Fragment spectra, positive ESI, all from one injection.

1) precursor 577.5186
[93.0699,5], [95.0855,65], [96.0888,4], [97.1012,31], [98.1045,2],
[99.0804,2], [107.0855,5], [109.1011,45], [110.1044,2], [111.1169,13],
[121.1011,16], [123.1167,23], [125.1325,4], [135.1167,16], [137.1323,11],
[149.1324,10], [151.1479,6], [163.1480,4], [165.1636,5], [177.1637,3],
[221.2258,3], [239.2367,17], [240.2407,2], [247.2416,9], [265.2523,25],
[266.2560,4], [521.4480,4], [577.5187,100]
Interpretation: The ion is C37H69O4+. Eluted at 3709 s.
Fragment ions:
- 93.0699: C7H9+
- 95.0855: C7H11+
- 97.1012: C7H13+
- 107.0855: C8H11+
- 109.1011: C8H13+
- 111.1169: C8H15+
- 121.1011: C9H13+
- 123.1167: C9H15+
- 125.1325: C9H17+
- 135.1167: C10H15+
- 137.1323: C10H17+
- 149.1324: C11H17+
- 151.1479: C11H19+
- 163.1480: C12H19+
- 165.1636: C12H21+
- 221.2258: C16H29+
- 239.2367: C16H31O+
- 247.2416: C18H31+
- 265.2523: C18H33O+
- 577.5187: C37H69O4+ precursor

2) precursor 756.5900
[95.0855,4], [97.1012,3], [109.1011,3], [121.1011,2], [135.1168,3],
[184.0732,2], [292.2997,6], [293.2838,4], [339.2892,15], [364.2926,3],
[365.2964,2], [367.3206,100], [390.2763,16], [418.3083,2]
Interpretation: The ion is C43H83NO7P+. Eluted at 3669 s.
Fragment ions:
- 95.0855: C7H11+
- 292.2997: C20H38N+
- 293.2838: C20H37O+
- 339.2892: C21H39O3+
- 367.3206: C23H43O3+

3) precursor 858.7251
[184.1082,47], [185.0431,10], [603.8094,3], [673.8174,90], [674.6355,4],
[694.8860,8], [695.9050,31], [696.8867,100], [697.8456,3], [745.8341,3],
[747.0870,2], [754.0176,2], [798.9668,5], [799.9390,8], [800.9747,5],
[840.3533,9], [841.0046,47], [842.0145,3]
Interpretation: Unassigned. Eluted at 3775 s.

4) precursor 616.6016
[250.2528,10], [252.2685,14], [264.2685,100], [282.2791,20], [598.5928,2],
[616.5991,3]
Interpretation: Cer 18:1;O2/23:1, C41H79NO3, [M+H-H2O]+; ceramide by its class-specific fragments. Double-bond positions are not determined. Eluted at 3798 s.
Fragment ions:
- 250.2528: C17H32N+
- 252.2685: C17H34N+
- 264.2685: C18H34N+
- 282.2791: C18H36NO+
- 616.5991: C41H78NO2+ precursor

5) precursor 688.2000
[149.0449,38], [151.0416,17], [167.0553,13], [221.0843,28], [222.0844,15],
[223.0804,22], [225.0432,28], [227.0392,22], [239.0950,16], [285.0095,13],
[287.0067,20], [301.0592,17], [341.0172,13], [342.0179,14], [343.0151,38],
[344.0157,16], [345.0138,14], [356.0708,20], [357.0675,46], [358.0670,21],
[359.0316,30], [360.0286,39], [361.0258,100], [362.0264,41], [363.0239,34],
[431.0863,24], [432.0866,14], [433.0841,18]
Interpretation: Unassigned. Eluted at 3703 s.

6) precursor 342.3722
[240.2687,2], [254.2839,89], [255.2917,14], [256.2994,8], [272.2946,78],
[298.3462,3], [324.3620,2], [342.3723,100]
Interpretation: The ion is C22H48NO+. Eluted at 3670 s.
Fragment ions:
- 254.2839: C17H36N+
- 256.2994: C17H38N+
- 272.2946: C17H38NO+
- 342.3723: C22H48NO+ precursor

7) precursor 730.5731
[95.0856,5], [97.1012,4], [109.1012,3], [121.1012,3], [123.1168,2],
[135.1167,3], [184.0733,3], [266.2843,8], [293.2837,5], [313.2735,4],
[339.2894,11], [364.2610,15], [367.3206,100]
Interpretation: The ion is C41H81NO7P+. Eluted at 3656 s.
Fragment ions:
- 95.0856: C7H11+
- 266.2843: C18H36N+
- 293.2837: C20H37O+
- 313.2735: C19H37O3+
- 339.2894: C21H39O3+
- 367.3206: C23H43O3+

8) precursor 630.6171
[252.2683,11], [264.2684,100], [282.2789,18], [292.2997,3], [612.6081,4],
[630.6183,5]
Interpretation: Fragments are those of a ceramide. Mass fits Cer 18:1;O2/24:1, C42H81NO3, as [M+H-H2O]+. Eluted at 3715 s.
Fragment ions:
- 252.2683: C17H34N+
- 264.2684: C18H34N+
- 282.2789: C18H36NO+
- 612.6081: C42H78NO+
- 630.6183: C42H80NO2+ precursor

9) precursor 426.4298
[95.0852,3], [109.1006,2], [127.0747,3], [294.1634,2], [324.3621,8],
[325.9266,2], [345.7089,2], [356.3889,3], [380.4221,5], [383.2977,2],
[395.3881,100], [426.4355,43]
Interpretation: The ion is C27H56NO2+. Likely class: Fatty Acyls. Eluted at 3772 s.
Fragment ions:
- 324.3621: C22H46N+
- 395.3881: C26H51O2+

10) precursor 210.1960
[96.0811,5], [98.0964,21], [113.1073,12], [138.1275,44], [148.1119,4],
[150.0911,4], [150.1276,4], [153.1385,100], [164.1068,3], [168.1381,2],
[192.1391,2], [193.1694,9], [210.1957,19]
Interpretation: Ion C12H24N3+, likely [M+H]+ of C12H23N3; structure open. Eluted at 3750 s.
Fragment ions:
- 96.0811: C6H10N+
- 98.0964: C6H12N+
- 113.1073: C6H13N2+
- 138.1275: C9H16N+
- 153.1385: C9H17N2+
- 193.1694: C12H21N2+
- 210.1957: C12H24N3+ precursor

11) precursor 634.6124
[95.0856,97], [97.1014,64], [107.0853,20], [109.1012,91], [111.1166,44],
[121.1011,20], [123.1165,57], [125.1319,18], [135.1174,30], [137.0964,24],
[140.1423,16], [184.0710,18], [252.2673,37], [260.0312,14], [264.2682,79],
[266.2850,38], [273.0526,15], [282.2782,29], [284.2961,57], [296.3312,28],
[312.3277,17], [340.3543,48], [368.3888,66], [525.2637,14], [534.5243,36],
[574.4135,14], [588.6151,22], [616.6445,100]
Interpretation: Fragments are those of a ceramide. Mass fits Cer 18:1;O2/23:1, C41H79NO3, as [M+H]+. Eluted at 3798 s.
Fragment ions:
- 95.0856: C7H11+
- 97.1014: C7H13+
- 107.0853: C8H11+
- 109.1012: C8H13+
- 111.1166: C8H15+
- 121.1011: C9H13+
- 123.1165: C9H15+
- 125.1319: C9H17+
- 135.1174: C10H15+
- 137.0964: C9H13O+
- 140.1423: C9H18N+
- 252.2673: C17H34N+
- 264.2682: C18H34N+
- 266.2850: C18H36N+
- 282.2782: C18H36NO+
- 284.2961: C18H38NO+
- 296.3312: C20H42N+
- 312.3277: C20H42NO+
- 368.3888: C24H50NO+
- 534.5243: C35H68NO2+

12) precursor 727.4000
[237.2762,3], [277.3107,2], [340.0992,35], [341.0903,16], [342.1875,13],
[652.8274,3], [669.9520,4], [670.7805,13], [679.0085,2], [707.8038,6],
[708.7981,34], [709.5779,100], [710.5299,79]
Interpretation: No annotation. Eluted at 3763 s.

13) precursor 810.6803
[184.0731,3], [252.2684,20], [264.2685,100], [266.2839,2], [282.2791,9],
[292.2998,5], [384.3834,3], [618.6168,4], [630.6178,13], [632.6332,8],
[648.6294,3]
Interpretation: Lipid: HexCer 18:1;O2/24:1 (C48H91NO8, [M+H]+). Double-bond positions are not determined. Eluted at 3802 s.
Fragment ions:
- 252.2684: C17H34N+
- 264.2685: C18H34N+
- 282.2791: C18H36NO+
- 292.2998: C20H38N+
- 630.6178: C42H80NO2+
- 632.6332: C42H82NO2+

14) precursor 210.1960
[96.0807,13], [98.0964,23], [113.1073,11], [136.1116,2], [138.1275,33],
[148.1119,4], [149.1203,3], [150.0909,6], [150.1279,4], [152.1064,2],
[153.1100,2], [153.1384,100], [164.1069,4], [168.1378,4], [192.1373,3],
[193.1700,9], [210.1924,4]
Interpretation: Ion C12H24N3+, likely [M+H]+ of C12H23N3; structure open. Eluted at 3687 s.
Fragment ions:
- 96.0807: C6H10N+
- 98.0964: C6H12N+
- 113.1073: C6H13N2+
- 138.1275: C9H16N+
- 150.1279: C10H16N+
- 153.1384: C9H17N2+
- 193.1700: C12H21N2+

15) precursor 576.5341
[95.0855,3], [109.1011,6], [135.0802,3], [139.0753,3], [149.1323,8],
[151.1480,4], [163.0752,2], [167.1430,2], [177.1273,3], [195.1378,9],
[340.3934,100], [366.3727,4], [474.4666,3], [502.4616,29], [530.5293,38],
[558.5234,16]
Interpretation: Ion C37H70NO3+, likely [M+H]+ of C37H69NO3; structure open. Eluted at 3665 s.
Fragment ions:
- 109.1011: C8H13+
- 149.1323: C11H17+
- 195.1378: C12H19O2+
- 340.3934: C23H50N+
- 502.4616: C33H60NO2+
- 530.5293: C36H68NO+
- 558.5234: C37H68NO2+

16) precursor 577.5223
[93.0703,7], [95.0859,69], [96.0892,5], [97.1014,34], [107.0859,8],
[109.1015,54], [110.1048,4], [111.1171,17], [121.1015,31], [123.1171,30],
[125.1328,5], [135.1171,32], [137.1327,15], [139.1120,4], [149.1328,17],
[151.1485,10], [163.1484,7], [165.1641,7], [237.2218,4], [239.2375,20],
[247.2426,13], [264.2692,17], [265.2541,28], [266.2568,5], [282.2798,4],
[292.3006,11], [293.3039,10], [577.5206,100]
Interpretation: Ion C37H69O4+, likely [M+H-H2O]+ of C37H70O5; structure open. Eluted at 3726 s.
Fragment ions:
- 93.0703: C7H9+
- 95.0859: C7H11+
- 97.1014: C7H13+
- 107.0859: C8H11+
- 109.1015: C8H13+
- 111.1171: C8H15+
- 121.1015: C9H13+
- 123.1171: C9H15+
- 125.1328: C9H17+
- 135.1171: C10H15+
- 137.1327: C10H17+
- 139.1120: C9H15O+
- 149.1328: C11H17+
- 151.1485: C11H19+
- 163.1484: C12H19+
- 165.1641: C12H21+
- 237.2218: C16H29O+
- 239.2375: C16H31O+
- 247.2426: C18H31+
- 265.2541: C18H33O+
- 577.5206: C37H69O4+ precursor

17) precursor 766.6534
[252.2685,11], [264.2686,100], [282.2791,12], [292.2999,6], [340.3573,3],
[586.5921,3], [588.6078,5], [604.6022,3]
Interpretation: Ion C46H88NO7+, likely [M+H-H2O]+ of C46H89NO8; structure open. Eluted at 3716 s.
Fragment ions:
- 252.2685: C17H34N+
- 264.2686: C18H34N+
- 282.2791: C18H36NO+
- 292.2999: C20H38N+
- 588.6078: C40H78NO+

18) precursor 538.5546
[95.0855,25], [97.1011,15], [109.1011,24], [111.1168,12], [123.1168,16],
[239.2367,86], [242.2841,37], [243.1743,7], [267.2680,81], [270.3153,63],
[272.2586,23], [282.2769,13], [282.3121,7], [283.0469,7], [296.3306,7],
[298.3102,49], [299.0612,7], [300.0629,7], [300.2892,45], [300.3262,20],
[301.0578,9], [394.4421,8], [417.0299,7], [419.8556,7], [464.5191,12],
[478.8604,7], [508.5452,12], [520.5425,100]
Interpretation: Ion C35H72NO2+, likely [M+H]+ of C35H71NO2; structure open. Eluted at 3749 s.
Possible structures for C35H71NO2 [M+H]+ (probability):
- 2-(heptadecylamino)octadec-4-ene-1,3-diol, CCCCCCCCCCCCCC=CC(O)C(CO)NCCCCCCCCCCCCCCCCC 0.10
- other 0.90
Fragment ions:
- 95.0855: C7H11+
- 97.1011: C7H13+
- 109.1011: C8H13+
- 111.1168: C8H15+
- 123.1168: C9H15+
- 239.2367: C16H31O+
- 242.2841: C16H36N+
- 267.2680: C18H35O+
- 270.3153: C18H40N+
- 272.2586: C16H34NO2+
- 296.3306: C20H42N+
- 298.3102: C19H40NO+
- 300.2892: C18H38NO2+
- 300.3262: C19H42NO+
- 394.4421: C27H56N+
- 464.5191: C32H66N+
- 508.5452: C34H70NO+
- 520.5425: C35H70NO+

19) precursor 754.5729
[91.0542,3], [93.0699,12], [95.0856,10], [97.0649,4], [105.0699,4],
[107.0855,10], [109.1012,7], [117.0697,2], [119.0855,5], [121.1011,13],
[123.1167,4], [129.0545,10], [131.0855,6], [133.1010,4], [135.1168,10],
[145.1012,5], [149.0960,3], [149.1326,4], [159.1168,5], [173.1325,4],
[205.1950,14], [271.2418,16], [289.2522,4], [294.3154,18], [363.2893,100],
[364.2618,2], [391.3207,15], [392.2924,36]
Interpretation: The ion is C43H81NO7P+. Likely class: Glycerophospholipids. Eluted at 3661 s.
Fragment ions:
- 93.0699: C7H9+
- 95.0856: C7H11+
- 107.0855: C8H11+
- 109.1012: C8H13+
- 119.0855: C9H11+
- 121.1011: C9H13+
- 129.0545: C6H9O3+
- 131.0855: C10H11+
- 135.1168: C10H15+
- 145.1012: C11H13+
- 149.1326: C11H17+
- 159.1168: C12H15+
- 173.1325: C13H17+
- 205.1950: C15H25+
- 271.2418: C20H31+
- 294.3154: C20H40N+
- 363.2893: C23H39O3+
- 391.3207: C25H43O3+

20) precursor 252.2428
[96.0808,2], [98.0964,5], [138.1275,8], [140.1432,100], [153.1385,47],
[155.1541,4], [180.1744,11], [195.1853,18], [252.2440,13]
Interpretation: Ion C15H30N3+, likely [M+H]+ of C15H29N3; structure open. Eluted at 3754 s.
Fragment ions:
- 98.0964: C6H12N+
- 138.1275: C9H16N+
- 140.1432: C9H18N+
- 153.1385: C9H17N2+
- 155.1541: C9H19N2+
- 180.1744: C12H22N+
- 195.1853: C12H23N2+
- 252.2440: C15H30N3+ precursor

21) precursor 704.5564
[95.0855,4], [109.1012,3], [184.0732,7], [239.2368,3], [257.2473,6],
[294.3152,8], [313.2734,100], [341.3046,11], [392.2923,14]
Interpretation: [M+H]+ of PE O-34:1, C39H78NO7P; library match, given at the level the spectrum supports. Eluted at 3651 s.
Fragment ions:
- 95.0855: C7H11+
- 109.1012: C8H13+
- 184.0732: C5H15NO4P+
- 239.2368: C16H31O+
- 257.2473: C16H33O2+
- 294.3152: C20H40N+
- 313.2734: C19H37O3+
- 341.3046: C21H41O3+
- 392.2923: C20H43NO4P+

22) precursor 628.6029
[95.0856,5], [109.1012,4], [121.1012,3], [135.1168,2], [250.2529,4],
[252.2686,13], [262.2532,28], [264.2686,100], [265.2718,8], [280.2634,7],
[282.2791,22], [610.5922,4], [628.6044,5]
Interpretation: [M+H-H2O]+ of Cer 18:1;O2/24:2, C42H79NO3 (rule-based lipid annotation). Eluted at 3761 s.
Fragment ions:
- 95.0856: C7H11+
- 252.2686: C17H34N+
- 262.2532: C18H32N+
- 264.2686: C18H34N+
- 280.2634: C18H34NO+
- 282.2791: C18H36NO+
- 628.6044: C42H78NO2+ precursor

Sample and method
Species: Homo sapiens
MS platform: LTQ Orbitrap Velos
Time: 48 h
Material: primary human airway epithelial cells
Treatment: mock infection
Method: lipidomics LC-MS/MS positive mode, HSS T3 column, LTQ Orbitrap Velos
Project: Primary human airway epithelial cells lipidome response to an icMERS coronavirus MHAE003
